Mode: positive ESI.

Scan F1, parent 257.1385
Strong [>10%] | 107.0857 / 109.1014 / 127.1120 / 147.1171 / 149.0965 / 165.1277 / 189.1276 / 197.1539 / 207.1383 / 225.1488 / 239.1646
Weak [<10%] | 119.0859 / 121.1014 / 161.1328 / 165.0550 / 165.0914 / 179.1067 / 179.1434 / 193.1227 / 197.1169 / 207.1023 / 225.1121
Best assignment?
Ion formula probably C13H21O5+. Estimated probability 0.53. Observed at 15.1 min.
Fragment ions: m/z 107.0857 C8H11+; m/z 109.1014 C8H13+; m/z 119.0859 C9H11+; m/z 121.1014 C9H13+; m/z 127.1120 C8H15O+; m/z 147.1171 C11H15+; m/z 149.0965 C10H13O+; m/z 161.1328 C12H17+ (loss of CH4O5); m/z 165.0914 C10H13O2+ (loss of C3H8O3); m/z 165.1277 C11H17O+ (loss of C2H4O4); m/z 179.1067 C11H15O2+ (loss of C2H6O3); m/z 179.1434 C12H19O+ (loss of CH2O4); m/z 193.1227 C12H17O2+ (loss of CH2O2 + H2O); m/z 197.1169 C11H17O3+ (loss of C2H4O2); m/z 207.1023 C12H15O3+ (loss of CH6O2); m/z 225.1121 C12H17O4+ (loss of CH4O)

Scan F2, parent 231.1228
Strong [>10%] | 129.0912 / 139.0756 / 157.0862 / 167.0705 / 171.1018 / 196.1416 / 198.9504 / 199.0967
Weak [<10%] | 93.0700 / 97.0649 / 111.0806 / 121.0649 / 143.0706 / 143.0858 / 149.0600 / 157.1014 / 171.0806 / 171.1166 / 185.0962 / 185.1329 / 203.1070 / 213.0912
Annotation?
Ion C11H19O5+, likely [M+H]+ of C11H18O5; structure open. Estimated probability 0.96. Observed at 15.0 min.
Fragment ions: m/z 93.0700 C7H9+; m/z 97.0649 C6H9O+; m/z 111.0806 C7H11O+; m/z 121.0649 C8H9O+; m/z 129.0912 C7H13O2+; m/z 139.0756 C8H11O2+ (loss of C3H8O3); m/z 143.0706 C7H11O3+ (loss of C4H8O2); m/z 149.0600 C9H9O2+ (loss of C2H10O3); m/z 157.0862 C8H13O3+ (loss of C3H6O2); m/z 167.0705 C9H11O3+ (loss of C2H8O2); m/z 171.1018 C9H15O3+ (loss of C2H4O2); m/z 199.0967 C10H15O4+ (loss of CH4O)

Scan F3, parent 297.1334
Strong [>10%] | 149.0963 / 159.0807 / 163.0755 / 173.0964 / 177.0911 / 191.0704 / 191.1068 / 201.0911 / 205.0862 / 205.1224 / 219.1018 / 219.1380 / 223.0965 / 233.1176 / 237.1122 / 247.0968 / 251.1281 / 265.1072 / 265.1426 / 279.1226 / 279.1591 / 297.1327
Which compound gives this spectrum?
Ion formula C15H21O6+; adduct and structure open. Estimated probability 1.00. Observed at 15.0 min.
Fragment ions: m/z 149.0963 C10H13O+; m/z 159.0807 C11H11O+; m/z 163.0755 C10H11O2+; m/z 173.0964 C12H13O+; m/z 177.0911 C11H13O2+; m/z 191.0704 C11H11O3+; m/z 191.1068 C12H15O2+; m/z 201.0911 C13H13O2+ (loss of C2H8O4); m/z 205.0862 C12H13O3+ (loss of C3H8O3); m/z 205.1224 C13H17O2+ (loss of C2H4O4); m/z 219.1018 C13H15O3+ (loss of C2H6O3); m/z 219.1380 C14H19O2+ (loss of CH2O4); m/z 223.0965 C12H15O4+ (loss of C3H6O2); m/z 233.1176 C14H17O3+ (loss of CH2O2 + H2O); m/z 237.1122 C13H17O4+ (loss of C2H4O2); m/z 247.0968 C14H15O4+ (loss of CH6O2); m/z 251.1281 C14H19O4+ (loss of CH2O2); m/z 265.1072 C14H17O5+ (loss of CH4O); m/z 279.1226 C15H19O5+ (loss of H2O); m/z 297.1327 C15H21O6+ precursor

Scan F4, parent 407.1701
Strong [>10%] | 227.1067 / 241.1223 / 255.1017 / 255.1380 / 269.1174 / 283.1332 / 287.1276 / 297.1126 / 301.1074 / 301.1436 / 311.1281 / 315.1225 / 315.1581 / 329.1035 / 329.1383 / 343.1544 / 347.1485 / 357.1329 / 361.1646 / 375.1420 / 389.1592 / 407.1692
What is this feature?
Ion C21H27O8+, likely [M+H]+ of C21H26O8; structure open. Estimated probability 0.84. Observed at 15.0 min.
Fragment ions: m/z 227.1067 C15H15O2+; m/z 241.1223 C16H17O2+; m/z 255.1017 C16H15O3+; m/z 255.1380 C17H19O2+; m/z 269.1174 C17H17O3+; m/z 283.1332 C18H19O3+; m/z 287.1276 C17H19O4+; m/z 297.1126 C18H17O4+; m/z 301.1074 C17H17O5+; m/z 301.1436 C18H21O4+; m/z 311.1281 C19H19O4+ (loss of C2H8O4); m/z 315.1225 C18H19O5+ (loss of C3H8O3); m/z 329.1383 C19H21O5+ (loss of C2H6O3); m/z 343.1544 C20H23O5+ (loss of CH2O2 + H2O); m/z 347.1485 C19H23O6+ (loss of C2H4O2); m/z 357.1329 C20H21O6+ (loss of CH6O2); m/z 361.1646 C20H25O6+ (loss of CH2O2); m/z 389.1592 C21H25O7+ (loss of H2O); m/z 407.1692 C21H27O8+ precursor

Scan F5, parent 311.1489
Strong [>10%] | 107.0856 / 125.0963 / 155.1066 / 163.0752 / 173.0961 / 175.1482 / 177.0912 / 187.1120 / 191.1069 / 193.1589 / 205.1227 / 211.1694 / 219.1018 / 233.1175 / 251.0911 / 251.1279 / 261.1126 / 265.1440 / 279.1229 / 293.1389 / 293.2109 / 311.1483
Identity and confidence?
Ion C16H23O6+, likely [M+H]+ of C16H22O6; structure open. Estimated probability 0.89. Observed at 15.1 min.
Fragment ions: m/z 107.0856 C8H11+; m/z 125.0963 C8H13O+; m/z 155.1066 C9H15O2+; m/z 163.0752 C10H11O2+; m/z 173.0961 C12H13O+; m/z 175.1482 C13H19+; m/z 177.0912 C11H13O2+; m/z 187.1120 C13H15O+; m/z 191.1069 C12H15O2+; m/z 193.1589 C13H21O+; m/z 205.1227 C13H17O2+; m/z 211.1694 C13H23O2+ (loss of C3O4); m/z 219.1018 C13H15O3+ (loss of C3H8O3); m/z 233.1175 C14H17O3+ (loss of C2H6O3); m/z 251.0911 C13H15O5+ (loss of C3H8O); m/z 251.1279 C14H19O4+ (loss of C2H4O2); m/z 261.1126 C15H17O4+ (loss of CH6O2); m/z 265.1440 C15H21O4+ (loss of CH2O2); m/z 279.1229 C15H19O5+ (loss of CH4O); m/z 293.1389 C16H21O5+ (loss of H2O); m/z 311.1483 C16H23O6+ precursor

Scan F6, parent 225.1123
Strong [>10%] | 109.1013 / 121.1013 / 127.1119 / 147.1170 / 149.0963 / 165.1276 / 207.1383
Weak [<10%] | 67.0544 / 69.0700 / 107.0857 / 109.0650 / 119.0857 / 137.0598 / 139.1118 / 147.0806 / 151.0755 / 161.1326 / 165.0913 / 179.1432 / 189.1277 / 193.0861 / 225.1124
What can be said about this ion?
Ion C12H17O4+, likely [M+H]+ of C12H16O4; structure open. Estimated probability 0.86. Observed at 15.1 min.
Fragment ions: m/z 69.0700 C5H9+; m/z 107.0857 C8H11+; m/z 109.0650 C7H9O+; m/z 109.1013 C8H13+; m/z 119.0857 C9H11+; m/z 121.1013 C9H13+; m/z 127.1119 C8H15O+ (loss of C4H2O3); m/z 137.0598 C8H9O2+ (loss of C4H8O2); m/z 147.0806 C10H11O+ (loss of C2H6O3); m/z 147.1170 C11H15+ (loss of CH2O4); m/z 149.0963 C10H13O+ (loss of C2H4O3); m/z 165.0913 C10H13O2+ (loss of C2H4O2); m/z 193.0861 C11H13O3+ (loss of CH4O); m/z 225.1124 C12H17O4+ precursor

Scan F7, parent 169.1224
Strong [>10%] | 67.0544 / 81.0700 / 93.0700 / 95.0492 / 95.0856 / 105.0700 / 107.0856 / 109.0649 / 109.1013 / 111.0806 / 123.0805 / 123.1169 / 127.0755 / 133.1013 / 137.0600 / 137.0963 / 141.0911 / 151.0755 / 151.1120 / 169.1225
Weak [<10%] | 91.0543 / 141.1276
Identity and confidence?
Ion formula C10H17O2+; adduct and structure open. Estimated probability 1.00. Observed at 15.1 min.
Fragment ions: m/z 67.0544 C5H7+; m/z 81.0700 C6H9+ (loss of C4H8O2); m/z 91.0543 C7H7+ (loss of C3H10O2); m/z 93.0700 C7H9+ (loss of C3H8O2); m/z 95.0492 C6H7O+ (loss of C4H10O); m/z 95.0856 C7H11+ (loss of C3H6O2); m/z 105.0700 C8H9+ (loss of C2H8O2); m/z 107.0856 C8H11+ (loss of C2H6O2); m/z 109.0649 C7H9O+ (loss of C3H8O); m/z 109.1013 C8H13+ (loss of C2H4O2); m/z 111.0806 C7H11O+ (loss of C3H6O); m/z 123.0805 C8H11O+ (loss of C2H6O); m/z 123.1169 C9H15+ (loss of CH2O2); m/z 127.0755 C7H11O2+ (loss of C3H6); m/z 133.1013 C10H13+ (loss of 2 H2O); m/z 137.0963 C9H13O+ (loss of CH4O); m/z 141.0911 C8H13O2+ (loss of C2H4); m/z 141.1276 C9H17O+ (loss of CO); m/z 151.1120 C10H15O+ (loss of H2O); m/z 169.1225 C10H17O2+ precursor

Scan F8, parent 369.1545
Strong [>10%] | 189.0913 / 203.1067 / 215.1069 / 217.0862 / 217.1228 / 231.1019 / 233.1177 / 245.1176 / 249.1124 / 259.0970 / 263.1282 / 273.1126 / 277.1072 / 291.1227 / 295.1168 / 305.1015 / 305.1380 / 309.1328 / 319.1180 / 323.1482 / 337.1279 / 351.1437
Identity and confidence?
Ion C18H25O8+, likely [M+H]+ of C18H24O8; structure open. Estimated probability 0.93. Observed at 15.0 min.
Fragment ions: m/z 189.0913 C12H13O2+; m/z 203.1067 C13H15O2+; m/z 215.1069 C14H15O2+; m/z 217.0862 C13H13O3+; m/z 217.1228 C14H17O2+; m/z 231.1019 C14H15O3+; m/z 233.1177 C14H17O3+; m/z 245.1176 C15H17O3+; m/z 249.1124 C14H17O4+; m/z 259.0970 C15H15O4+; m/z 263.1282 C15H19O4+; m/z 273.1126 C16H17O4+ (loss of C2H8O4); m/z 277.1072 C15H17O5+ (loss of C3H8O3); m/z 291.1227 C16H19O5+ (loss of C2H6O3); m/z 305.1015 C16H17O6+ (loss of C2H8O2); m/z 305.1380 C17H21O5+ (loss of CH2O2 + H2O); m/z 309.1328 C16H21O6+ (loss of C2H4O2); m/z 319.1180 C17H19O6+ (loss of CH6O2); m/z 337.1279 C17H21O7+ (loss of CH4O); m/z 351.1437 C18H23O7+ (loss of H2O)

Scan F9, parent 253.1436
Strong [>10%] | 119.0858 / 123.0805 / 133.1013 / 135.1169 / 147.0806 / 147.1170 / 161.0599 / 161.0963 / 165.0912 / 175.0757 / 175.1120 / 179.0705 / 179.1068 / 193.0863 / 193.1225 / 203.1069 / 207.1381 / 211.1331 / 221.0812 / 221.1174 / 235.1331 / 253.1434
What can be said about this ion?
Ion formula C14H21O4+; adduct and structure open. Estimated probability 1.00. Observed at 15.0 min.
Fragment ions: m/z 119.0858 C9H11+; m/z 123.0805 C8H11O+; m/z 133.1013 C10H13+; m/z 135.1169 C10H15+; m/z 147.0806 C10H11O+; m/z 147.1170 C11H15+; m/z 161.0963 C11H13O+ (loss of C3H8O3); m/z 165.0912 C10H13O2+ (loss of C4H8O2); m/z 175.0757 C11H11O2+ (loss of C3H10O2); m/z 175.1120 C12H15O+ (loss of C2H6O3); m/z 179.0705 C10H11O3+ (loss of C4H10O); m/z 179.1068 C11H15O2+ (loss of C3H6O2); m/z 193.0863 C11H13O3+ (loss of C3H8O); m/z 193.1225 C12H17O2+ (loss of C2H4O2); m/z 203.1069 C13H15O2+ (loss of CH6O2); m/z 207.1381 C13H19O2+ (loss of CH2O2); m/z 211.1331 C12H19O3+ (loss of C2H2O); m/z 221.1174 C13H17O3+ (loss of CH4O); m/z 235.1331 C14H19O3+ (loss of H2O); m/z 253.1434 C14H21O4+ precursor

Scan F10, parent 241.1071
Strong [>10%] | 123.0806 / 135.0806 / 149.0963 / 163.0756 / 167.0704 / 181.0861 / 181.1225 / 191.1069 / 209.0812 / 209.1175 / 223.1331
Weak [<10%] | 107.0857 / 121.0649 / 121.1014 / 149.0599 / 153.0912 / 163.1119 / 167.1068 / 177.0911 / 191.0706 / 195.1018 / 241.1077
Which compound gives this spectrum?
Ion formula C12H17O5+; adduct and structure open. Estimated probability 1.00. Observed at 15.1 min.
Fragment ions: m/z 107.0857 C8H11+; m/z 121.0649 C8H9O+; m/z 121.1014 C9H13+; m/z 123.0806 C8H11O+; m/z 135.0806 C9H11O+; m/z 149.0599 C9H9O2+ (loss of C3H8O3); m/z 149.0963 C10H13O+ (loss of C2H4O4); m/z 153.0912 C9H13O2+ (loss of C3H4O3); m/z 163.0756 C10H11O2+ (loss of C2H6O3); m/z 163.1119 C11H15O+ (loss of CH2O4); m/z 167.0704 C9H11O3+ (loss of C3H6O2); m/z 167.1068 C10H15O2+ (loss of C2H2O3); m/z 177.0911 C11H13O2+ (loss of CH2O2 + H2O); m/z 181.0861 C10H13O3+ (loss of C2H4O2); m/z 191.0706 C11H11O3+ (loss of CH6O2); m/z 195.1018 C11H15O3+ (loss of CH2O2); m/z 209.0812 C11H13O4+ (loss of CH4O); m/z 241.1077 C12H17O5+ precursor

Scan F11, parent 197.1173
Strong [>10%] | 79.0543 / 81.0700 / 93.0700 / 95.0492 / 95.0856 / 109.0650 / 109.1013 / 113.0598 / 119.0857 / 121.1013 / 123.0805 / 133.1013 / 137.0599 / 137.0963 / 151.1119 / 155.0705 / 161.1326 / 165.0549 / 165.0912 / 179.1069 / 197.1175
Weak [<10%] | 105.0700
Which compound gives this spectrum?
Ion formula C11H17O3+; adduct and structure open. Estimated probability 1.00. Observed at 15.1 min.
Fragment ions: m/z 79.0543 C6H7+; m/z 81.0700 C6H9+; m/z 93.0700 C7H9+; m/z 95.0492 C6H7O+; m/z 95.0856 C7H11+; m/z 105.0700 C8H9+ (loss of C3H8O3); m/z 109.0650 C7H9O+ (loss of C4H8O2); m/z 109.1013 C8H13+ (loss of C3H4O3); m/z 113.0598 C6H9O2+ (loss of C5H8O); m/z 119.0857 C9H11+ (loss of C2H6O3); m/z 121.1013 C9H13+ (loss of C2H4O3); m/z 123.0805 C8H11O+ (loss of C3H6O2); m/z 133.1013 C10H13+ (loss of CH2O2 + H2O); m/z 137.0599 C8H9O2+ (loss of C3H8O); m/z 137.0963 C9H13O+ (loss of C2H4O2); m/z 151.1119 C10H15O+ (loss of CH2O2); m/z 155.0705 C8H11O3+ (loss of C3H6); m/z 165.0912 C10H13O2+ (loss of CH4O); m/z 179.1069 C11H15O2+ (loss of H2O); m/z 197.1175 C11H17O3+ precursor

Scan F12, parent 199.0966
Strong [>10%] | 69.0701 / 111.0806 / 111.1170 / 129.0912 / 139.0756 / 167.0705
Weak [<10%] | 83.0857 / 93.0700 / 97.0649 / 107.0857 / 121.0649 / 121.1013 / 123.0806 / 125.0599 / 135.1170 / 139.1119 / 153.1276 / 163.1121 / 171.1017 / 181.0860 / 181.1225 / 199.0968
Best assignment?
Ion formula C10H15O4+; adduct and structure open. Estimated probability 1.00. Observed at 15.1 min.
Fragment ions: m/z 69.0701 C5H9+; m/z 93.0700 C7H9+; m/z 97.0649 C6H9O+; m/z 111.0806 C7H11O+ (loss of C3H4O3); m/z 111.1170 C8H15+ (loss of C2O4); m/z 121.0649 C8H9O+ (loss of C2H6O3); m/z 121.1013 C9H13+ (loss of CH2O4); m/z 129.0912 C7H13O2+ (loss of C3H2O2); m/z 139.0756 C8H11O2+ (loss of C2H4O2); m/z 167.0705 C9H11O3+ (loss of CH4O); m/z 171.1017 C9H15O3+ (loss of CO); m/z 199.0968 C10H15O4+ precursor

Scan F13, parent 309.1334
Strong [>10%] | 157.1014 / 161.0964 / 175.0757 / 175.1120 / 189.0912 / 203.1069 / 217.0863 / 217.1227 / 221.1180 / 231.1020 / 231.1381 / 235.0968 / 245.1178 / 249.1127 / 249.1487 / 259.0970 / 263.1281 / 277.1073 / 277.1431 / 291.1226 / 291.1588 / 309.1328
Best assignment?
Ion C16H21O6+, likely [M+H]+ of C16H20O6; structure open. Estimated probability 0.83. Observed at 15.2 min.
Fragment ions: m/z 157.1014 C12H13+; m/z 161.0964 C11H13O+; m/z 175.0757 C11H11O2+; m/z 175.1120 C12H15O+; m/z 189.0912 C12H13O2+; m/z 203.1069 C13H15O2+; m/z 217.0863 C13H13O3+ (loss of C3H8O3); m/z 217.1227 C14H17O2+ (loss of C2H4O4); m/z 221.1180 C13H17O3+ (loss of C3H4O3); m/z 231.1020 C14H15O3+ (loss of C2H6O3); m/z 231.1381 C15H19O2+ (loss of CH2O4); m/z 235.0968 C13H15O4+ (loss of C3H6O2); m/z 245.1178 C15H17O3+ (loss of CH2O2 + H2O); m/z 249.1127 C14H17O4+ (loss of C2H4O2); m/z 259.0970 C15H15O4+ (loss of CH6O2); m/z 263.1281 C15H19O4+ (loss of CH2O2); m/z 277.1073 C15H17O5+ (loss of CH4O); m/z 291.1226 C16H19O5+ (loss of H2O); m/z 309.1328 C16H21O6+ precursor

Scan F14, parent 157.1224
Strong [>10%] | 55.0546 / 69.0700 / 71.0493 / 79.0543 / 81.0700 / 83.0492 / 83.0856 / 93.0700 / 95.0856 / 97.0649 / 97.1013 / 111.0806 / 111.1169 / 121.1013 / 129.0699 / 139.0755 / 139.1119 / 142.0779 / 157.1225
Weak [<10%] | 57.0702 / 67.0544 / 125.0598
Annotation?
Ion C9H17O2+, likely [M+H]+ of C9H16O2; structure open. Estimated probability 0.97. Observed at 15.0 min.
Fragment ions: m/z 55.0546 C4H7+; m/z 57.0702 C4H9+; m/z 67.0544 C5H7+ (loss of C4H10O2); m/z 69.0700 C5H9+ (loss of C4H8O2); m/z 71.0493 C4H7O+ (loss of C5H10O); m/z 79.0543 C6H7+ (loss of C3H10O2); m/z 81.0700 C6H9+ (loss of C3H8O2); m/z 83.0492 C5H7O+ (loss of C4H10O); m/z 83.0856 C6H11+ (loss of C3H6O2); m/z 93.0700 C7H9+ (loss of C2H8O2); m/z 95.0856 C7H11+ (loss of C2H6O2); m/z 97.0649 C6H9O+ (loss of C3H8O); m/z 97.1013 C7H13+ (loss of C2H4O2); m/z 111.0806 C7H11O+ (loss of C2H6O); m/z 111.1169 C8H15+ (loss of CH2O2); m/z 121.1013 C9H13+ (loss of 2 H2O); m/z 139.1119 C9H15O+ (loss of H2O); m/z 157.1225 C9H17O2+ precursor

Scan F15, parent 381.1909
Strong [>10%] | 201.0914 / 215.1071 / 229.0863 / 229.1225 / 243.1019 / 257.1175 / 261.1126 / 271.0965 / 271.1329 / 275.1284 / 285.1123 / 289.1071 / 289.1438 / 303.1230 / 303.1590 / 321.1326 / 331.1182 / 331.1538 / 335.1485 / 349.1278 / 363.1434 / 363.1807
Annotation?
Ion C20H29O7+, likely [M+H]+ of C20H28O7; structure open. Estimated probability 0.94. Observed at 15.1 min.
Fragment ions: m/z 201.0914 C13H13O2+; m/z 215.1071 C14H15O2+; m/z 229.1225 C15H17O2+; m/z 261.1126 C15H17O4+; m/z 271.1329 C17H19O3+; m/z 275.1284 C16H19O4+; m/z 285.1123 C17H17O4+ (loss of C3H12O3); m/z 289.1438 C17H21O4+ (loss of C3H8O3); m/z 303.1230 C17H19O5+ (loss of C3H10O2); m/z 303.1590 C18H23O4+ (loss of C2H6O3); m/z 331.1538 C19H23O5+ (loss of CH6O2); m/z 335.1485 C18H23O6+ (loss of C2H6O); m/z 363.1807 C20H27O6+ (loss of H2O)

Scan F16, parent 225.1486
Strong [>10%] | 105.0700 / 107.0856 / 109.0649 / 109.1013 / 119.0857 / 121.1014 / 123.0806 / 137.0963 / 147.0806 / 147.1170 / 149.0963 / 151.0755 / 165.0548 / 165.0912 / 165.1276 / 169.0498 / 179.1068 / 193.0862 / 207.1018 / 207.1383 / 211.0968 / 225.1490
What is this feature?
Ion formula C13H21O3+; adduct and structure open. Estimated probability 1.00. Observed at 15.2 min.
Fragment ions: m/z 105.0700 C8H9+; m/z 107.0856 C8H11+; m/z 109.0649 C7H9O+; m/z 109.1013 C8H13+; m/z 119.0857 C9H11+; m/z 121.1014 C9H13+; m/z 123.0806 C8H11O+; m/z 137.0963 C9H13O+ (loss of C4H8O2); m/z 147.0806 C10H11O+ (loss of C3H10O2); m/z 147.1170 C11H15+ (loss of C2H6O3); m/z 149.0963 C10H13O+ (loss of C3H8O2); m/z 151.0755 C9H11O2+ (loss of C4H10O); m/z 165.0912 C10H13O2+ (loss of C3H8O); m/z 165.1276 C11H17O+ (loss of C2H4O2); m/z 179.1068 C11H15O2+ (loss of C2H6O); m/z 207.1383 C13H19O2+ (loss of H2O); m/z 225.1490 C13H21O3+ precursor

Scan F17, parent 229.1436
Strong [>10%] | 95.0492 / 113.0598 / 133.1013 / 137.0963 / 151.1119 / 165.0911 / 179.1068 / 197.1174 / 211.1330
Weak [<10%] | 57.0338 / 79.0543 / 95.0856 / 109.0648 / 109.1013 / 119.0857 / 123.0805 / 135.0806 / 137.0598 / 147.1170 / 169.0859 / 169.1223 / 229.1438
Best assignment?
Ion C12H21O4+, likely [M+H]+ of C12H20O4; structure open. Estimated probability 0.97. Observed at 15.1 min.
Fragment ions: m/z 57.0338 C3H5O+; m/z 79.0543 C6H7+; m/z 95.0492 C6H7O+; m/z 95.0856 C7H11+; m/z 109.0648 C7H9O+; m/z 109.1013 C8H13+; m/z 113.0598 C6H9O2+; m/z 119.0857 C9H11+; m/z 123.0805 C8H11O+; m/z 133.1013 C10H13+ (loss of C2H8O4); m/z 135.0806 C9H11O+ (loss of C3H10O3); m/z 137.0963 C9H13O+ (loss of C3H8O3); m/z 147.1170 C11H15+ (loss of CH6O4); m/z 151.1119 C10H15O+ (loss of C2H6O3); m/z 165.0911 C10H13O2+ (loss of C2H8O2); m/z 169.0859 C9H13O3+ (loss of C3H8O); m/z 169.1223 C10H17O2+ (loss of C2H4O2); m/z 179.1068 C11H15O2+ (loss of CH6O2); m/z 197.1174 C11H17O3+ (loss of CH4O); m/z 211.1330 C12H19O3+ (loss of H2O); m/z 229.1438 C12H21O4+ precursor

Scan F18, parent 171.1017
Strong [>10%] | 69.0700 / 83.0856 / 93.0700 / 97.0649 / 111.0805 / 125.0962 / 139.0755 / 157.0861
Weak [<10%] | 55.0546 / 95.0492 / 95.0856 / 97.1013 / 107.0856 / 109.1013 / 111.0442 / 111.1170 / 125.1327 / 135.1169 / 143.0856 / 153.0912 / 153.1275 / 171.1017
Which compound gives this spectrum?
Ion formula C9H15O3+; adduct and structure open. Estimated probability 1.00. Observed at 15.1 min.
Fragment ions: m/z 55.0546 C4H7+; m/z 69.0700 C5H9+; m/z 83.0856 C6H11+ (loss of C3H4O3); m/z 93.0700 C7H9+ (loss of C2H6O3); m/z 95.0856 C7H11+ (loss of C2H4O3); m/z 97.0649 C6H9O+ (loss of C3H6O2); m/z 107.0856 C8H11+ (loss of CH2O2 + H2O); m/z 111.0442 C6H7O2+ (loss of C3H8O); m/z 111.0805 C7H11O+ (loss of C2H4O2); m/z 125.0962 C8H13O+ (loss of CH2O2); m/z 139.0755 C8H11O2+ (loss of CH4O); m/z 153.0912 C9H13O2+ (loss of H2O); m/z 157.0861 C8H13O3+ (loss of CH2); m/z 171.1017 C9H15O3+ precursor

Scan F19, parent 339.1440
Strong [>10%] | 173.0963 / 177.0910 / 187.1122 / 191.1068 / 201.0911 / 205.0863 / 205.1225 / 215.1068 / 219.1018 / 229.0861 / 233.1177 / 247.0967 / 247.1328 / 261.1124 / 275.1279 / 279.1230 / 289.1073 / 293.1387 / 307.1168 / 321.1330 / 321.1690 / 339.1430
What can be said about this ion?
Ion C17H23O7+, likely [M+H]+ of C17H22O7; structure open. Estimated probability 0.90. Observed at 15.1 min.
Fragment ions: m/z 173.0963 C12H13O+; m/z 177.0910 C11H13O2+; m/z 187.1122 C13H15O+; m/z 191.1068 C12H15O2+; m/z 201.0911 C13H13O2+; m/z 205.0863 C12H13O3+; m/z 205.1225 C13H17O2+; m/z 215.1068 C14H15O2+; m/z 219.1018 C13H15O3+; m/z 229.0861 C14H13O3+; m/z 233.1177 C14H17O3+; m/z 247.0967 C14H15O4+ (loss of C3H8O3); m/z 247.1328 C15H19O3+ (loss of C2H4O4); m/z 261.1124 C15H17O4+ (loss of C2H6O3); m/z 275.1279 C16H19O4+ (loss of CH2O2 + H2O); m/z 279.1230 C15H19O5+ (loss of C2H4O2); m/z 289.1073 C16H17O5+ (loss of CH6O2); m/z 293.1387 C16H21O5+ (loss of CH2O2); m/z 321.1330 C17H21O6+ (loss of H2O); m/z 339.1430 C17H23O7+ precursor

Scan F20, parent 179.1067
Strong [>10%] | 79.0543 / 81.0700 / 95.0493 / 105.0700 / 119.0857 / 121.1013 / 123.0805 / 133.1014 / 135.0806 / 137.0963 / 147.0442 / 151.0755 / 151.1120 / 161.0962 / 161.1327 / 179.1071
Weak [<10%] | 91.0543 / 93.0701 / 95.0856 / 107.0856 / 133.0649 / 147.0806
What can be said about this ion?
Ion formula C11H15O2+; adduct and structure open. Estimated probability 1.00. May be an in-source fragment of F17. Observed at 15.1 min.
Fragment ions: m/z 79.0543 C6H7+; m/z 81.0700 C6H9+ (loss of C5H6O2); m/z 91.0543 C7H7+ (loss of C4H8O2); m/z 93.0701 C7H9+ (loss of C4H6O2); m/z 95.0493 C6H7O+ (loss of C5H8O); m/z 95.0856 C7H11+ (loss of C4H4O2); m/z 105.0700 C8H9+ (loss of C3H6O2); m/z 107.0856 C8H11+ (loss of C3H4O2); m/z 119.0857 C9H11+ (loss of C2H4O2); m/z 121.1013 C9H13+ (loss of C2H2O2); m/z 123.0805 C8H11O+ (loss of C3H4O); m/z 133.0649 C9H9O+ (loss of C2H6O); m/z 133.1014 C10H13+ (loss of CH2O2); m/z 135.0806 C9H11O+ (loss of C2H4O); m/z 137.0963 C9H13O+ (loss of C2H2O); m/z 147.0806 C10H11O+ (loss of CH4O); m/z 151.0755 C9H11O2+ (loss of C2H4); m/z 151.1120 C10H15O+ (loss of CO); m/z 161.0962 C11H13O+ (loss of H2O); m/z 179.1071 C11H15O2+ precursor

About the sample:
Source given for the study: environmental samples
Sample: extract: PPL solid-phase extraction; material: algae extract 45% in marine DOM; method: laboratory 24
Dataset: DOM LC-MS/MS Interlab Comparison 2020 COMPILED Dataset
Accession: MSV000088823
